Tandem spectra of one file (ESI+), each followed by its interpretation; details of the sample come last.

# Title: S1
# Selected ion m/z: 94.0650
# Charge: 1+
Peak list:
  ion at 51.023, 6 C4H3+ (C2H5N lost)
  ion at 52.030, 7
  ion at 53.039, 6 C4H5+ (C2H3N lost)
  ion at 54.033, 6 C3H4N+ (C3H4 lost)
  ion at 77.039, 4 C6H5+ (NH3 lost)
  ion at 78.032, 4
  ion at 79.040, 3
  ion at 92.048, 2
  ion at 94.065, 100 C6H8N+ precursor
$$$$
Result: Composition C6H8N+; not identified further. (p = 0.96). Retention 13.6 min.

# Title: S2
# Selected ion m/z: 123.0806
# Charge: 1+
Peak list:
  ion at 62.929, 10
  ion at 65.039, 14 C5H5+ (C3H6O lost)
  ion at 69.033, 9 C4H5O+ (C4H6 lost)
  ion at 79.046, 7
  ion at 79.052, 14
  ion at 80.063, 12
  ion at 80.939, 6
  ion at 81.070, 10 C6H9+ (C2H2O lost)
  ion at 95.085, 7 C7H11+ (CO lost)
  ion at 105.070, 17 C8H9+ (H2O lost)
  ion at 107.049, 7 C7H7O+ (CH4 lost)
  ion at 108.957, 7
  ion at 121.087, 6
  ion at 123.080, 100 C8H11O+ precursor
$$$$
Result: Composition C8H11O+; not identified further. (p = 0.95). Retention 14.0 min.
Ranked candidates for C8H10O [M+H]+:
- 5-methylcyclohexa-1,3-diene-1-carbaldehyde, CC1C=CC=C(C=O)C1 10%
- other 90%

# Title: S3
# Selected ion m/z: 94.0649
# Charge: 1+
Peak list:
  ion at 50.016, 4
  ion at 51.024, 2 C4H3+ (C2H5N lost)
  ion at 53.039, 13 C4H5+ (C2H3N lost)
  ion at 53.997, 3
  ion at 58.053, 2
  ion at 67.040, 6
  ion at 78.033, 14 C5H4N+ (CH4 lost)
  ion at 94.064, 100 C6H8N+ precursor
$$$$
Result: Composition C6H8N+; not identified further. (p = 1.00). Retention 13.8 min.

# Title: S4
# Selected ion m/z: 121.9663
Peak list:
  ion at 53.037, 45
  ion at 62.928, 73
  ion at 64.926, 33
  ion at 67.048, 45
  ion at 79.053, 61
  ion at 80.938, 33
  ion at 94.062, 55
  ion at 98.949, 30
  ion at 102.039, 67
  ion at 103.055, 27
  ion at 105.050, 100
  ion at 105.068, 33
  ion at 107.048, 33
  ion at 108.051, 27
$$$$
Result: Unknown. Retention 13.7 min.

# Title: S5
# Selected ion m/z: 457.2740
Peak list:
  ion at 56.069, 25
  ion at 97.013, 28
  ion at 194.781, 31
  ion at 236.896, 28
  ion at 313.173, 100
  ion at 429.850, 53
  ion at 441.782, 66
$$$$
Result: No annotation. Retention 14.8 min.

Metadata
Species: Dictyotales
Instrument: UHPLC-ESI-MS qTof
Preparation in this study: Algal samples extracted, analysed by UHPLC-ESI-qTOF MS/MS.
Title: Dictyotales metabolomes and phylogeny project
Keywords: Dictyotales, Biogeography, Chemotaxonomy, Phylogeny
Repository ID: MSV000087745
